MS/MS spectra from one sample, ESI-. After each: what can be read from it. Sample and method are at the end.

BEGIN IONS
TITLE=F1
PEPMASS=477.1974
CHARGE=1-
477.1971 999 precursor
197.1181 807 C11H17O3-
59.0138 157 C2H3O2-
241.1081 94 C12H17O5-
96.9602 81
71.0138 76 C3H3O2-
179.1076 57 C11H15O2-
289.0716 55
191.0560 53 C7H11O6-
101.0245 47 C4H5O3-
END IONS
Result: C21H33O12-; most likely C21H34O12 as [M-H]-. No structure assigned. CE 27.5.

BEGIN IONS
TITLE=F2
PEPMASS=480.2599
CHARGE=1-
480.2601 999 precursor
102.0561 315 C4H8NO2-
351.2176 159 C20H31O5- (C5H7NO3 lost)
128.0353 107 C5H6NO3-
137.0971 85 C9H13O-
191.0557 46 C7H11O6-
119.0866 43 C9H11-
96.9600 36
462.2489 36
181.0870 35 C10H13O3-
END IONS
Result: Ion formula C25H38NO8-; adduct and structure open. CE 27.5.

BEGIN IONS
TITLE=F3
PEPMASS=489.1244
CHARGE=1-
489.1238 999 precursor
327.0929 660 C11H19O11- (C9H6O3 lost)
75.0087 524 C2H3O3-
135.0452 450 C8H7O2-
179.0348 345 C9H7O4-
161.0243 308 C9H5O3-
191.0558 159 C7H11O6-
89.0244 145 C3H5O3-
99.0088 140 C4H3O3-
141.0192 117 C6H5O4-
END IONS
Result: Ion formula C20H25O14-; adduct and structure open. CE 27.5.

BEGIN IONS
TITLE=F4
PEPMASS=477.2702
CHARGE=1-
59.0138 999 C2H3O2-
417.2489 153 C21H37O8- (C2H4O2 lost)
71.0138 60 C3H3O2-
161.0453 58 C6H9O5-
197.1180 54 C11H17O3-
477.2730 45 precursor
101.0244 43 C4H5O3-
161.0246 40 C9H5O3-
113.0244 35
135.0451 28
END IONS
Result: Ion formula C23H41O10-; adduct and structure open. Likely class: Prenol lipids. CE 27.5.

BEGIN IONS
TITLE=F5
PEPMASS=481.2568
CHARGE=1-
245.0429 999 C6H14O8P-
253.2171 671 C16H29O2-
152.9958 589 C3H6O5P-
481.2565 517 precursor
78.9590 399 O3P-
171.0064 172 C3H8O6P-
227.0319 42
96.9696 31
254.2201 29
246.0466 27
END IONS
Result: Fragments are those of a lysophosphatidylglycerol. Mass fits LPG 16:1, C22H43O9P, as [M-H]-. CE 27.5.

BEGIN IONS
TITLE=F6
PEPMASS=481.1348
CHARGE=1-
301.0715 999 C16H13O6- (C6H12O6 lost)
137.0243 678 C7H5O3-
286.0480 412 C15H10O6-•
164.0114 360
125.0245 338 C6H5O3-
195.0297 247 C9H7O5-
357.0825 223 C15H17O10- (C7H8O2 lost)
109.0295 204 C6H5O2-
165.0192 149 C8H5O4-
160.0164 135
END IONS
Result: C22H25O12-; most likely C22H26O12 as [M-H]-. No structure assigned. Likely class: Flavonoids. CE 27.5.

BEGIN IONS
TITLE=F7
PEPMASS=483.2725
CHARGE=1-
255.2327 999 C16H31O2-
483.2724 647 precursor
152.9958 310 C3H6O5P-
78.9590 169 O3P-
256.2363 49
227.0324 42 C6H12O7P-
END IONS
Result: LPG 16:0, C22H45O9P, [M-H]-; lysophosphatidylglycerol by its class-specific fragments. CE 27.5.

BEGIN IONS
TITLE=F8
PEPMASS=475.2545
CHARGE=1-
59.0138 999 C2H3O2-
71.0138 168 C3H3O2-
89.0244 161 C3H5O3-
101.0244 137 C4H5O3-
113.0244 98 C5H5O3-
73.0294 71 C3H5O2-
119.0350 65 C4H7O4-
179.0560 53 C6H11O6-
85.0295 46 C4H5O2-
415.2337 43 C21H35O8- (C2H4O2 lost)
END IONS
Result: Ion formula C23H39O10-; adduct and structure open. CE 27.5.

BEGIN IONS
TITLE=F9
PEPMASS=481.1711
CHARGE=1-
93.0345 999 C6H5O-
173.0454 515 C7H9O5-
449.1448 489 C22H25O10- (CH4O lost)
481.1709 275 precursor
87.0087 191 C3H3O3-
67.0189 138 C4H3O-
111.0452 129 C6H7O2-
134.0374 87
178.0271 84
60.9930 59 CHO3-
END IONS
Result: C23H29O11-; most likely C23H30O11 as [M-H]-. No structure assigned. Likely class: Organooxygen compounds. CE 27.5.

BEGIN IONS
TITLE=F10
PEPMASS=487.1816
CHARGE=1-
59.0137 999 C2H3O2-
191.0558 91 C7H11O6-
187.0763 81 C12H11O2-
231.1020 70
275.0921 53 C15H15O5-
449.1444 45
202.0634 42
109.0294 38
173.0457 32
153.0190 28
END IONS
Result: Ion formula C22H31O12-; adduct and structure open. CE 27.5.

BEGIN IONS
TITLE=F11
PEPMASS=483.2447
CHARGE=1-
423.2232 999 C19H35O10- (C2H4O2 lost)
59.0138 341 C2H3O2-
71.0138 273 C3H3O2-
101.0244 254 C4H5O3-
291.1811 211 C14H27O6- (C7H12O6 lost)
89.0244 119 C3H5O3-
85.0295 118 C4H5O2-
73.0295 91 C3H5O2-
131.0349 91 C5H7O4-
424.2266 85
END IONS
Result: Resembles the [M+HCOO]- spectrum of 2-octoxy-6-[[(2S,3R,4S,5R)-3,4,5-trihydroxyoxan-2-yl]oxymethyl]oxane-3,4,5-triol (CCCCCCCCOC1OC(COC2OCC(O)C(O)C2O)C(O)C(O)C1O, m/z 469.2291); the precursor differs by +CH2. Likely C20H38O10, observed as [M+HCOO]-. Suggests one more CH2 (methylated form or homolog). The formula is firmer than the structure. CE 27.5.

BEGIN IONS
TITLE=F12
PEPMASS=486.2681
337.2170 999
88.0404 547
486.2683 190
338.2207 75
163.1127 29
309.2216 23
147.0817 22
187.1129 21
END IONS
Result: Not annotated. CE 27.5.

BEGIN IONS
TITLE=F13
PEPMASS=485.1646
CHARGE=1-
191.0559 999 C7H11O6-
485.1697 487 precursor
173.0453 267 C7H9O5-
249.1130 263 C14H17O4-
205.0868 246 C12H13O3-
467.1554 185 C22H27O11- (H2O lost)
93.0345 172 C6H5O-
177.0919 155 C11H13O2-
82.9541 147
189.0670 145
END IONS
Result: C22H29O12-; most likely C22H30O12 as [M-H]-. No structure assigned. Likely class: Organooxygen compounds. CE 27.5.

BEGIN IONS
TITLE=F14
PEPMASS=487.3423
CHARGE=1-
487.3424 999 precursor
407.3318 105 C29H43O- (CH4O4 lost)
443.3524 83 C29H47O3- (CO2 lost)
391.3001 69 C28H39O- (C2H8O4 lost)
375.2689 27 C27H35O- (C3H12O4 lost)
409.3119 11 C28H41O2- (C2H6O3 lost)
451.3226 11 C30H43O3- (2 H2O lost)
408.3342 10
469.3316 10
123.0815 9 C8H11O-
END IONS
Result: Ion formula C30H47O5-; adduct and structure open. Likely class: Prenol lipids. CE 27.5.

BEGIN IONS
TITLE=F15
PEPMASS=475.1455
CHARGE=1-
181.0505 999 C9H9O4-
475.1451 969 precursor
137.0608 371 C8H9O2-
59.0137 175 C2H3O2-
135.0452 95 C8H7O2-
121.0296 74 C7H5O2-
109.0295 73 C6H5O2-
343.1035 60 C15H19O9- (C5H8O4 lost)
119.0501 47 C8H7O-
109.0659 41 C7H9O-
END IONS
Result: C20H27O13-; most likely C20H28O13 as [M-H]-. No structure assigned. CE 27.5.

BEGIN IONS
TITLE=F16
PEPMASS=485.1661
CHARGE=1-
191.0560 999 C7H11O6-
485.1663 528 precursor
173.0454 372 C7H9O5-
93.0346 251 C6H5O-
249.1129 235 C14H17O4-
467.1556 231 C22H27O11- (H2O lost)
205.0868 218 C12H13O3-
177.0919 140 C11H13O2-
176.0478 102 C10H8O3-•
85.0295 83 C4H5O2-
END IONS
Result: C22H29O12-; most likely C22H30O12 as [M-H]-. No structure assigned. Likely class: Organooxygen compounds. CE 27.5.

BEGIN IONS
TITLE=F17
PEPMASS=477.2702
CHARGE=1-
59.0138 999 C2H3O2-
417.2491 240 C21H37O8- (C2H4O2 lost)
161.0455 73 C6H9O5-
71.0138 68 C3H3O2-
239.0670 52
101.0244 51 C4H5O3-
477.2682 47 precursor
231.0697 36
113.0244 35
96.9600 33
END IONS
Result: Ion formula C23H41O10-; adduct and structure open. Likely class: Prenol lipids. CE 27.5.

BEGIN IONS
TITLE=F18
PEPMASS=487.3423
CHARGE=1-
487.3423 999 precursor
443.3530 87 C29H47O3- (CO2 lost)
407.3318 85 C29H43O- (CH4O4 lost)
425.3416 50
391.3000 35
339.2693 29 C24H35O- (C6H12O4 lost)
409.3103 24
469.3306 17
393.2795 14 C27H37O2- (C3H10O3 lost)
408.3352 11
END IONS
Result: Ion formula C30H47O5-; adduct and structure open. Likely class: Prenol lipids. CE 27.5.

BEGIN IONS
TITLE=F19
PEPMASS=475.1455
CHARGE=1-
181.0505 999 C9H9O4-
475.1451 969 precursor
137.0608 371 C8H9O2-
59.0137 175 C2H3O2-
135.0452 95 C8H7O2-
121.0296 74 C7H5O2-
109.0295 73 C6H5O2-
343.1035 60 C15H19O9- (C5H8O4 lost)
119.0501 47 C8H7O-
109.0659 41 C7H9O-
END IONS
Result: C20H27O13-; most likely C20H28O13 as [M-H]-. No structure assigned. CE 27.5.

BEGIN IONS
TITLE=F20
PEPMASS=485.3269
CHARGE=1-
485.3268 999 precursor
467.3183 157 C30H43O4- (H2O lost)
83.0502 59 C5H7O-
435.2890 53
403.3003 30 C29H39O- (CH6O4 lost)
325.2531 23
468.3212 21
455.3159 19
85.0296 18 C4H5O2-
413.3070 13 C27H41O3- (C3H4O2 lost)
END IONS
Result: Ion formula C30H45O5-; adduct and structure open. Likely class: Prenol lipids. CE 27.5.

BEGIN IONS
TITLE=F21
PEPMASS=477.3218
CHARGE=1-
155.1077 999 C9H15O2-
217.1078 748 C10H17O5-
199.0974 481 C10H15O4-
277.2170 351 C18H29O2-
477.3209 289 precursor
171.1026 178 C9H15O3-
137.0974 79 C9H13O-
218.1106 34
181.0862 22
200.1007 21
END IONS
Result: Ion formula C28H45O6-; adduct and structure open. Likely class: Fatty Acyls. CE 27.5.

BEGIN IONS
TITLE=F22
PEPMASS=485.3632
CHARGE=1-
453.3370 999 C30H45O3- (CH4O lost)
451.3214 353 C30H43O3- (CH6O lost)
441.3367 136
407.3320 109 C29H43O- (C2H6O3 lost)
485.3655 107 precursor
454.3407 94
405.3154 73
257.2390 64
97.0657 58 C6H9O-
71.0502 47 C4H7O-
END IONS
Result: C31H49O4-; most likely C31H50O4 as [M-H]-. No structure assigned. CE 27.5.

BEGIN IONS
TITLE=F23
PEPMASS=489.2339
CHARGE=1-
59.0137 999 C2H3O2-
71.0137 26
191.0558 25
END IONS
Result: Ion formula C23H37O11-; adduct and structure open. CE 27.5.

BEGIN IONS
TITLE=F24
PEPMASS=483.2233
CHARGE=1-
111.0087 999 C5H3O3-
173.0089 89 C6H5O6-
87.0087 82 C3H3O3-
59.0138 28
67.0188 24
57.0344 23
191.0558 21
END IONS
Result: C24H35O10-; most likely C24H36O10 as [M-H]-. No structure assigned. Likely class: Carboxylic acids and derivatives. CE 27.5.

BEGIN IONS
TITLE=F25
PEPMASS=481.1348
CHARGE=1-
301.0715 999 C16H13O6- (C6H12O6 lost)
137.0243 678 C7H5O3-
286.0480 412 C15H10O6-•
164.0114 360
125.0245 338 C6H5O3-
195.0297 247 C9H7O5-
357.0825 223 C15H17O10- (C7H8O2 lost)
109.0295 204 C6H5O2-
165.0192 149 C8H5O4-
160.0164 135
END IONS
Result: C22H25O12-; most likely C22H26O12 as [M-H]-. No structure assigned. CE 27.5.

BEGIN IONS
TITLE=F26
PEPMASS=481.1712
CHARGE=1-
93.0345 999 C6H5O-
173.0453 858 C7H9O5-
481.1709 485 precursor
134.0373 224 C8H6O2-•
87.0087 179 C3H3O3-
67.0188 151 C4H3O-
191.0559 142 C7H11O6-
111.0451 136 C6H7O2-
449.1448 114 C22H25O10- (CH4O lost)
71.0138 57 C3H3O2-
END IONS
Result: C23H29O11-; most likely C23H30O11 as [M-H]-. No structure assigned. Likely class: Organooxygen compounds. CE 27.5.

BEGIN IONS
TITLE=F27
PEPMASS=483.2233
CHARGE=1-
111.0087 999 C5H3O3-
173.0089 89 C6H5O6-
87.0087 82 C3H3O3-
59.0138 28
67.0188 24
57.0344 23
191.0558 21
END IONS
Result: C24H35O10-; most likely C24H36O10 as [M-H]-. No structure assigned. CE 27.5.

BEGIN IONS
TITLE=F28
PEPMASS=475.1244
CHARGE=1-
161.0244 999 C9H5O3-
59.0138 561 C2H3O2-
475.1238 352 precursor
133.0295 345 C8H5O2-
431.1342 287 C22H23O9- (CO2 lost)
71.0138 173 C3H3O2-
227.0712 173 C14H11O3-
135.0452 154 C8H7O2-
107.0502 119 C7H7O-
101.0243 113 C4H5O3-
END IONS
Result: C23H23O11-; most likely C23H24O11 as [M-H]-. No structure assigned. CE 27.5.

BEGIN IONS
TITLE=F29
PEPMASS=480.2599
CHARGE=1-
480.2601 999 precursor
102.0561 315 C4H8NO2-
351.2176 159 C20H31O5- (C5H7NO3 lost)
128.0353 107 C5H6NO3-
137.0971 85 C9H13O-
191.0557 46 C7H11O6-
119.0866 43 C9H11-
96.9600 36
462.2489 36
181.0870 35 C10H13O3-
END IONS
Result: Ion formula C25H38NO8-; adduct and structure open. CE 27.5.

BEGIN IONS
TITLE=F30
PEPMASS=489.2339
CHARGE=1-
59.0137 999 C2H3O2-
71.0137 26
191.0558 25
END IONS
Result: Ion formula C23H37O11-; adduct and structure open. CE 27.5.

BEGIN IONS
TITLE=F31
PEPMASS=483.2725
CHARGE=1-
255.2327 999 C16H31O2-
483.2723 350 precursor
152.9957 147 C3H6O5P-
78.9590 66 O3P-
256.2362 55
227.0325 31
END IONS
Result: LPG 16:0, C22H45O9P, [M-H]-; lysophosphatidylglycerol by its class-specific fragments. Branching and the place of the chain on the backbone are not determined. CE 27.5.

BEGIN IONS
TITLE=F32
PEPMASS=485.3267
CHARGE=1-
485.3268 999 precursor
437.3057 348 C29H41O3- (CH4O2 lost)
467.3163 195 C30H43O4- (H2O lost)
455.3164 95 C29H43O4- (CH2O lost)
438.3081 32
391.2994 29
468.3193 20
456.3198 7
END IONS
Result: Ion formula C30H45O5-; adduct and structure open. Likely class: Prenol lipids. CE 27.5.

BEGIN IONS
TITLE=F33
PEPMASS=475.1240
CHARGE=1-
227.0712 999 C14H11O3-
161.0243 425 C9H5O3-
239.0669 283
59.0137 222 C2H3O2-
107.0502 147 C7H7O-
133.0294 129 C8H5O2-
231.0695 116
431.1345 113 C22H23O9- (CO2 lost)
185.0607 112 C12H9O2-
96.9601 110
END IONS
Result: C23H23O11-; most likely C23H24O11 as [M-H]-. No structure assigned. CE 27.5.

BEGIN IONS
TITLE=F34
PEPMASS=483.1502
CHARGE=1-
59.0138 999 C2H3O2-
71.0136 48 C3H3O2-
73.0294 37
85.0294 37
191.0559 37
61.9882 27
137.0242 27
96.9601 22
101.0244 22
385.1292 20
END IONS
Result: Tentative composition C22H27O12-. CE 27.5.

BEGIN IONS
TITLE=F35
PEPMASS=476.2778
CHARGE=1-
279.2325 999 C18H31O2- (C5H12NO5P lost)
476.2778 121 precursor
280.2360 66
78.9590 58 O3P-
214.0484 28
140.0118 21
END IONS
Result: Level 3: LPE 18:2 | C23H44NO7P | [M-H]-. CE 27.5.

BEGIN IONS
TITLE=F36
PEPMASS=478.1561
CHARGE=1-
341.1084 999 C12H21O11- (C7H7NO2 lost)
89.0244 412 C3H5O3-
59.0137 379 C2H3O2-
71.0138 302 C3H3O2-
61.9883 181
179.0560 171 C6H11O6-
101.0243 166 C4H5O3-
119.0349 141 C4H7O4-
113.0244 123 C5H5O3-
135.0298 111 C4H7O5-
END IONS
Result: Tentative composition C19H28NO13-. CE 27.5.

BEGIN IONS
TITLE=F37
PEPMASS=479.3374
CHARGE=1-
155.1077 999 C9H15O2-
217.1079 847 C10H17O5-
199.0974 512 C10H15O4-
279.2327 418 C18H31O2-
479.3374 388 precursor
171.1027 171 C9H15O3-
137.0970 107 C9H13O-
156.1109 26
218.1116 23
280.2361 20
END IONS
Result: Ion formula C28H47O6-; adduct and structure open. CE 27.5.

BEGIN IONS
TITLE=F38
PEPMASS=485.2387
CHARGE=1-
111.0087 999 C5H3O3-
173.0091 81 C6H5O6-
87.0087 71 C3H3O3-
455.3156 38
59.0137 31
67.0189 28
437.3064 27
57.0344 21
85.0295 20
END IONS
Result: C24H37O10-; most likely C24H38O10 as [M-H]-. No structure assigned. Likely class: Carboxylic acids and derivatives. CE 27.5.

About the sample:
Species named by the depositors: Coffea arabica
MS platform: Q Exactive
Title: Reference metabolome of Coffea arabica, several tissues, redundant spectra removed
